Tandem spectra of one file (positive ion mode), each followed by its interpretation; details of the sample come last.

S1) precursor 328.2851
153.1277(53) <C10H17O+> / 154.1313(8) / 170.1544(100) <C10H20NO+> / 171.1563(10) / 188.1631(15) / 326.3795(21)
Annotation: The ion is C19H38NO3+. Confidence 1.00. Retention 232 s.

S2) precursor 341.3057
147.1166(100) <C11H15+> / 149.1319(45) <C11H17+> / 151.1114(39) <C10H15O+> / 151.1486(17) <C11H19+> / 161.1331(72) <C12H17+> / 163.1480(35) <C12H19+> / 165.1273(26) <C11H17O+> / 175.1484(52) <C13H19+> / 179.1422(23) <C12H19O+> / 189.1642(36) / 193.1575(17) / 245.2262(90) <C18H29+ (C3H12O3 lost)> / 246.2294(19) / 263.2367(39) <C18H31O+ (C3H10O2 lost)>
Annotation: C21H41O3+; most likely C21H40O3 as [M+H]+. No structure assigned. Class: Fatty Acyls. Confidence 1.00. Retention 280 s.
Chance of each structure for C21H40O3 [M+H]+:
  12-propan-2-yloxyoctadec-9-enoic acid, CCCCCCC(CC=CCCCCCCCC(=O)O)OC(C)C 10%
  not listed 90%

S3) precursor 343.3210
149.1323(100) <C11H17+> / 150.1360(15) / 153.1278(46) <C10H17O+> / 163.1483(69) <C12H19+> / 167.1431(33) <C11H19O+> / 177.1636(55) <C13H21+> / 181.1590(24) <C12H21O+> / 191.1796(39) / 195.1740(20) / 205.1940(18) / 209.1898(16) / 247.2423(90) <C18H31+ (C3H12O3 lost)> / 248.2464(17) / 265.2533(56) <C18H33O+ (C3H10O2 lost)>
Annotation: C21H43O3+; most likely C21H42O3 as [M+H]+. No structure assigned. Class: Fatty Acyls. Confidence 0.99. Retention 303 s.

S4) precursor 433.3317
145.1003(30) <C11H13+> / 159.1164(22) <C12H15+> / 171.1146(17) / 199.1487(33) <C15H19+> / 211.1475(16) <C16H19+> / 213.1640(37) <C16H21+> / 227.1776(23) / 245.1524(26) / 319.2445(20) / 337.2539(25) / 355.2629(100) <C24H35O2+ (C3H10O2 lost)> / 356.2688(32) / 397.3104(68) <C27H41O2+ (2 H2O lost)> / 398.3131(24)
Annotation: The ion is C27H45O4+. Class: Steroids and steroid derivatives. Confidence 0.98. Retention 293 s.
Chance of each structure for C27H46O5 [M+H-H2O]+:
  CC(C)OC(=O)CCC(C)C1CCC2C3C(O)CC4CC(O)CCC4(C)C3CC(O)C12C 39%
  CCCOC(=O)CCC(C)C1CCC2C3C(O)CC4CC(O)CCC4(C)C3CC(O)C12C 12%
  CC(C)OC1CC2CC(O)CCC2(C)C2CC(O)C3(C)C(C(C)CCC(=O)O)CCC3C12 4%
  CC(C)OC1CCC2(C)C(C1)CC(O)C1C2CC(O)C2(C)C(C(C)CCC(=O)O)CCC12 4%
  not listed 41%

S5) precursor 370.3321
170.1910(6) <C11H24N+> / 177.1641(39) <C13H21+> / 195.1745(31) <C13H23O+> / 212.2011(100) <C13H26NO+> / 213.2028(13) / 230.2120(7) <C13H28NO2+>
Annotation: The ion is C22H44NO3+. Confidence 0.96. Retention 299 s.

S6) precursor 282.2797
149.1329(100) <C11H17+> / 153.1275(30) <C10H17O+> / 156.1382(15) <C9H18NO+> / 163.1484(30) / 177.1627(26) / 181.1588(15) <C12H21O+> / 191.1795(18) / 205.1938(18) / 226.2175(17) / 240.2679(87) <C16H34N+ (C2H2O lost)> / 247.2420(62) <C18H31+ (H2O + NH3 lost)> / 265.2530(61) <C18H33O+ (NH3 lost)> / 266.2577(15) / 282.2803(90) <C18H36NO+ (precursor)>
Annotation: C18H36NO+; most likely C18H35NO as [M+H]+. No structure assigned. Confidence 0.91. Retention 258 s.

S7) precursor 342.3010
149.1318(60) <C11H17+> / 150.1348(7) / 167.1431(60) <C11H19O+> / 168.1489(7) / 184.1698(100) <C11H22NO+> / 185.1733(16) / 202.1798(14) <C11H24NO2+>
Annotation: The ion is C20H40NO3+. Confidence 0.91. Retention 255 s.

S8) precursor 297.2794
149.1324(100) <C11H17+> / 150.1373(11) / 151.1500(12) / 153.1268(14) <C10H17O+> / 163.1475(58) <C12H19+> / 165.1660(10) / 167.1423(11) <C11H19O+> / 177.1652(34) / 191.1785(19) / 195.1769(8) / 205.1968(12) / 209.1930(7) / 247.2430(48) <C18H31+ (CH6O2 lost)> / 265.2528(32) <C18H33O+ (CH4O lost)>
Annotation: C19H37O2+; most likely C19H36O2 as [M+H]+. No structure assigned. Class: Fatty Acyls. Confidence 0.96. Retention 264 s.

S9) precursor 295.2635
147.1168(100) <C11H15+> / 149.1327(69) <C11H17+> / 151.1112(18) <C10H15O+> / 151.1498(22) / 161.1326(76) <C12H17+> / 162.1360(18) / 163.1479(46) <C12H19+> / 165.1283(25) <C11H17O+> / 175.1484(43) / 189.1646(27) / 219.2117(20) <C16H27+ (C3H8O2 lost)> / 245.2265(77) <C18H29+ (CH6O2 lost)> / 246.2301(20) / 263.2386(45)
Annotation: C19H35O2+; most likely C19H34O2 as [M+H]+. No structure assigned. Class: Fatty Acyls. Confidence 0.93. Retention 237 s.

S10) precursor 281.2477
147.1165(100) <C11H15+> / 149.1325(52) <C11H17+> / 151.1109(29) <C10H15O+> / 151.1480(15) <C11H19+> / 161.1325(68) / 163.1464(21) / 165.1272(25) <C11H17O+> / 175.1484(43) / 176.1528(13) / 179.1412(23) / 189.1638(27) / 219.2113(15) <C16H27+ (C2H6O2 lost)> / 245.2267(60) <C18H29+ (2 H2O lost)> / 263.2388(26)
Annotation: C18H33O2+; most likely C18H32O2 as [M+H]+. No structure assigned. Confidence 0.91. Retention 169 s.

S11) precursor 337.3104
147.1168(100) <C11H15+> / 149.1323(52) <C11H17+> / 151.1119(36) <C10H15O+> / 151.1485(19) <C11H19+> / 161.1323(83) <C12H17+> / 163.1484(45) <C12H19+> / 165.1274(18) <C11H17O+> / 165.1623(21) / 175.1475(45) <C13H19+> / 179.1413(23) / 189.1635(34) / 221.2255(17) <C16H29+> / 245.2264(92) / 263.2372(37) <C18H31O+ (C4H10O lost)>
Annotation: C22H41O2+; most likely C22H40O2 as [M+H]+. No structure assigned. Class: Fatty Acyls. Confidence 0.97. Retention 301 s.

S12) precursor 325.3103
149.1325(100) <C11H17+> / 150.1350(10) / 153.1279(60) <C10H17O+> / 163.1478(56) <C12H19+> / 167.1422(37) <C11H19O+> / 177.1638(43) <C13H21+> / 181.1577(25) / 191.1797(34) / 195.1737(13) <C13H23O+> / 205.1944(25) / 209.1904(17) <C14H25O+> / 247.2414(88) <C18H31+ (C3H10O2 lost)> / 248.2442(12) / 265.2532(32) <C18H33O+ (C3H8O lost)>
Annotation: C21H41O2+; most likely C21H40O2 as [M+H]+. No structure assigned. Class: Fatty Acyls. Confidence 0.91. Retention 302 s.

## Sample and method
MS platform: maXis
Study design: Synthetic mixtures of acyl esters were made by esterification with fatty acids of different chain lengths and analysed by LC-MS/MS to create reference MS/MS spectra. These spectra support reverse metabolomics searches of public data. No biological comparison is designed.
Method: LC-MS/MS, maXis Q-ToF, positive mode
Material: synthetic acyl ester mixture with fatty acid C9:0
Run type: standard
Project: Synthetic mixtures of acyl esters
Accession: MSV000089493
